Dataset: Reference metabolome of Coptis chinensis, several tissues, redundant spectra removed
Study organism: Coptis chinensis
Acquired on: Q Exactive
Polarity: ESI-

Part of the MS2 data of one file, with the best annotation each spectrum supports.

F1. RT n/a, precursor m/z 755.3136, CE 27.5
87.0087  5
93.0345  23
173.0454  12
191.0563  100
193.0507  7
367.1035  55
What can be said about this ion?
Fragments: 367.1035 C17H19O9-, 191.0563 C7H11O6-, 93.0345 C6H5O-. C36H51O17- fits the precursor and fragments; [M-H]- of C36H52O17. Structure not assigned.

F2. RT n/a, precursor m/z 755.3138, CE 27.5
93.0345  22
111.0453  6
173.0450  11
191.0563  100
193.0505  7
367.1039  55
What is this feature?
Fragments: 367.1039 C17H19O9-, 191.0563 C7H11O6-, 173.0450 C7H9O5-, 93.0345 C6H5O-. Formula only (level 4): C36H52O17, [M-H]-.

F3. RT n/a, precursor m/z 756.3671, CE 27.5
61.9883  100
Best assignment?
No confident match or formula.

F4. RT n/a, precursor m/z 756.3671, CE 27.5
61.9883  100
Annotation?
Not annotated.

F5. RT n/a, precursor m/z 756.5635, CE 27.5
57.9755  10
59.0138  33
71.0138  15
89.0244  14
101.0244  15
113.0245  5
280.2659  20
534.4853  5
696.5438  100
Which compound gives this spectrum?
Main product ions: 696.5438 C40H74NO8-, 280.2659 C18H34NO-, 101.0244 C4H5O3-, 59.0138 C2H3O2-. The ion is C42H78NO10-. Likely class: Sphingolipids. Confidence 1.00.

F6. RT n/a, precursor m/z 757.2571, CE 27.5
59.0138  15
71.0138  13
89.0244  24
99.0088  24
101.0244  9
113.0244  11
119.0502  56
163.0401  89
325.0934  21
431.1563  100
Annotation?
Main product ions: 431.1563 C19H27O11-, 163.0401 C9H7O3-. The ion is C34H45O19-. Confidence 0.99.

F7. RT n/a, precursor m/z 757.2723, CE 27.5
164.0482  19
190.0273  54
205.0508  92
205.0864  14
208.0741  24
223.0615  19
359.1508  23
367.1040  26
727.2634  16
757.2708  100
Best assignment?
Assigned ions: 367.1040 C17H19O9-, 359.1508 C20H23O6-, 223.0615 C11H11O5-, 205.0508 C11H9O4-. C38H45O16-; most likely C38H46O16 as [M-H]-. No structure assigned. Likely class: Lignan glycosides. Confidence 1.00.

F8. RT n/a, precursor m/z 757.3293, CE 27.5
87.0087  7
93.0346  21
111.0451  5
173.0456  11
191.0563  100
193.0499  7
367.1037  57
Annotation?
C36H53O17- fits the precursor and fragments; [M-H]- of C36H54O17. Structure not assigned.

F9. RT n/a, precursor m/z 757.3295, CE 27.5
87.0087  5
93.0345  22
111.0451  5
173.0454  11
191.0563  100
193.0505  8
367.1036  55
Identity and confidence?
Main product ions: 367.1036 C17H19O9-, 193.0505 C10H9O4-, 191.0563 C7H11O6-, 173.0454 C7H9O5-, 93.0345 C6H5O-, 87.0087 C3H3O3-. Formula C36H54O17 ([M-H]-), rings plus double bonds: 10. No structure assigned.

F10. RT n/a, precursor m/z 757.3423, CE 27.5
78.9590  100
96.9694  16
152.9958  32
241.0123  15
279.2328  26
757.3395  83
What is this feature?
Assigned ions: 152.9958 C3H6O5P-, 78.9590 O3P-. C33H58O17P-; most likely C33H59O17P as [M-H]-. No structure assigned. Likely class: Glycerophospholipids. Confidence 0.96.
Chance of each structure for C33H59O17P [M-H]-: LPIM1(18:2(9Z,12Z)/0:0), CCCCCC=CCC=CCCCCCCCC(=O)OCC(O)COP(=O)(O)OC1C(O)C(O)C(O)C(O)C1OC1OC(CO)C(O)C(O)C1O 0.48; not listed 0.52

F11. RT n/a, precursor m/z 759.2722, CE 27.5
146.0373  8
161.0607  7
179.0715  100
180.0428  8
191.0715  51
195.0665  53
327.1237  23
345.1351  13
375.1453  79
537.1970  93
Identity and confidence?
Fragments: 537.1970 C26H33O12-, 375.1453 C20H23O7-, 179.0715 C10H11O3-. C34H47O19-; most likely C32H44O17 as [M+CH3COO]-. No structure assigned. Confidence 0.84.

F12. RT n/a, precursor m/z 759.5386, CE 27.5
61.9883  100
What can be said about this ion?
No confident match or formula.

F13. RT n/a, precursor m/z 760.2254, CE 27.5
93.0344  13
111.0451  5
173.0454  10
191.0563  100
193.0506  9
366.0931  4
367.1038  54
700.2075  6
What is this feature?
No confident match or formula.

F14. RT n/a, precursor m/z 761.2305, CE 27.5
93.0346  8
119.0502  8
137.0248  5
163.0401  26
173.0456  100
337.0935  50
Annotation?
Unknown.

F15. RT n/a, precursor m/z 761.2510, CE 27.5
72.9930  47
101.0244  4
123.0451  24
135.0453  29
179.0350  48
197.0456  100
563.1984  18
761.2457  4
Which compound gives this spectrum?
Assigned ions: 197.0456 C9H9O5-, 179.0350 C9H7O4-, 72.9930 C2HO3-. The ion is C33H45O20-. Confidence 0.96.

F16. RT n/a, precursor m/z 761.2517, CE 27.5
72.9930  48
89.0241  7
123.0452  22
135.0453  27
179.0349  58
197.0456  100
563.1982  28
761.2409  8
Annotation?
Peaks explained: 197.0456 C9H9O5-, 179.0349 C9H7O4-. The ion is C33H45O20-. Confidence 0.96.

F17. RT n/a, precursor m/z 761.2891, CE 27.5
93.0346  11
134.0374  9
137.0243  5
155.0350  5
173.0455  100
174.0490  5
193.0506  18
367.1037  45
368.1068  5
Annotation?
No annotation.

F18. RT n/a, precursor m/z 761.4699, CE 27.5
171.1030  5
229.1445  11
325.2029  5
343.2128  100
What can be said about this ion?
Not annotated.

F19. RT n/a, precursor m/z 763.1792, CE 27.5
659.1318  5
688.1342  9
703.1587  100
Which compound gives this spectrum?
No confident match or formula.

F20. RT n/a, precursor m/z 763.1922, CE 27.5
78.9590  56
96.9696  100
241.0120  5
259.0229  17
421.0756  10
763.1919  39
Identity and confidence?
No confident match or formula.

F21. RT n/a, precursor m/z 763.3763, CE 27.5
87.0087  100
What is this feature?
Unknown.

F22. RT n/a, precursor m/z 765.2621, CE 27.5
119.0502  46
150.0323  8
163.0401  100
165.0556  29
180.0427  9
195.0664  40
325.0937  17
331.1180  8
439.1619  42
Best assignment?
Unknown.

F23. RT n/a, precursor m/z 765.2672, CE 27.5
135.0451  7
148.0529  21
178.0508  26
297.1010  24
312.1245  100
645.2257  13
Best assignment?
Unknown.

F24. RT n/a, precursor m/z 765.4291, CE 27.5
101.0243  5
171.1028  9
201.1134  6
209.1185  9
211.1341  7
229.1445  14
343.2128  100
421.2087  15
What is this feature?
Not annotated.

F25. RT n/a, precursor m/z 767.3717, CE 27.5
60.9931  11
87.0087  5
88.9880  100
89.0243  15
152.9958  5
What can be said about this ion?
No annotation.

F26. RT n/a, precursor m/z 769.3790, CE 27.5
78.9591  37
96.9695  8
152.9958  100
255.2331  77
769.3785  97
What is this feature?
No annotation.

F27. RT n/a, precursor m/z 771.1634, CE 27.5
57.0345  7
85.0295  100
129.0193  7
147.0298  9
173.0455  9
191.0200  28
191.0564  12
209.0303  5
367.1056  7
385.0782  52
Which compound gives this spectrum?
Fragments: 385.0782 C16H17O11-, 85.0295 C4H5O2-. The ion is C32H35O22-. Likely class: Organooxygen compounds. Confidence 1.00.

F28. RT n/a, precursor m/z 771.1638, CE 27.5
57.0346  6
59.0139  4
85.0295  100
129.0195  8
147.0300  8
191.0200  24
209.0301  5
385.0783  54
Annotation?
Assigned ions: 385.0783 C16H17O11-, 85.0295 C4H5O2-. The ion is C32H35O22-. Likely class: Organooxygen compounds. Confidence 1.00.

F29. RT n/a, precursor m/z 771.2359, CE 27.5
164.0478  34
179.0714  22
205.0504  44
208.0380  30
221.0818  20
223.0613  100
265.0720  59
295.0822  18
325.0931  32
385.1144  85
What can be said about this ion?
Peaks explained: 385.1144 C17H21O10-, 223.0613 C11H11O5-. The ion is C34H43O20-. Likely class: Cinnamic acids and derivatives. Confidence 0.99.

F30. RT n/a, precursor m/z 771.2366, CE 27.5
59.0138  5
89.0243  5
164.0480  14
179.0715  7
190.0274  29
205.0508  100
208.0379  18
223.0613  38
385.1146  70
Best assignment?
The ion is C34H43O20-. Likely class: Cinnamic acids and derivatives. Confidence 0.99.

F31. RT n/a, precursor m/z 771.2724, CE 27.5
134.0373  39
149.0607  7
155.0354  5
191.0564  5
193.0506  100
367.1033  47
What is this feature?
Unassigned.

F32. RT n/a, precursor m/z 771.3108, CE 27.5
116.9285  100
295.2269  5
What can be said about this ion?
Unassigned.

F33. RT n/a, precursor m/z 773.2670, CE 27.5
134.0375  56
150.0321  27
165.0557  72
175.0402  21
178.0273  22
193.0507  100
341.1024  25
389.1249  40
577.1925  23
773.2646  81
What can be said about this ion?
C38H45O17-; most likely C38H46O17 as [M-H]-. No structure assigned. Confidence 0.95.

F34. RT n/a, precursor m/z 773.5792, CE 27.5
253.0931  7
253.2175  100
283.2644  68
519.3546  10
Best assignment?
No annotation.

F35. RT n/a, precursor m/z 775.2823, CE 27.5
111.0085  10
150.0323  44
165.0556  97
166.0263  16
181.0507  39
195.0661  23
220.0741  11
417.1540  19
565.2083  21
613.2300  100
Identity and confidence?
Fragments: 613.2300 C32H37O12-, 195.0661 C10H11O4-, 181.0507 C9H9O4-, 165.0556 C9H9O3-. C38H47O17-; most likely C38H48O17 as [M-H]-. No structure assigned. Likely class: Lignan glycosides. Confidence 0.96.

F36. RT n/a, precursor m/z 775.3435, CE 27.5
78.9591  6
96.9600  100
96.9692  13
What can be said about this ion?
No confident match or formula.

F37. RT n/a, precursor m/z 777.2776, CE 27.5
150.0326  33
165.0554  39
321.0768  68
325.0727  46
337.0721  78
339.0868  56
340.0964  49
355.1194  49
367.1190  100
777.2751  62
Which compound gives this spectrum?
Main product ions: 367.1190 C21H19O6-, 355.1194 C20H19O6-, 339.0868 C19H15O6-, 337.0721 C19H13O6-, 325.0727 C18H13O6-, 321.0768 C19H13O5-. C41H45O15-; most likely C41H46O15 as [M-H]-. No structure assigned. Likely class: 2-arylbenzofuran flavonoids. Confidence 0.95.
Chance of each structure for C41H46O15 [M-H]-: COc1cc(C(O)C(CO)Oc2ccc(C(O)C(CO)Oc3c(OC)cc(C4Oc5c(OC)cc(C=CC=O)cc5C4CO)cc3OC)cc2OC)ccc1O 0.32; not listed 0.68

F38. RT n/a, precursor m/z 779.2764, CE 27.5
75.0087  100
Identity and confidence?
The ion is C37H47O18-. Confidence 0.93.
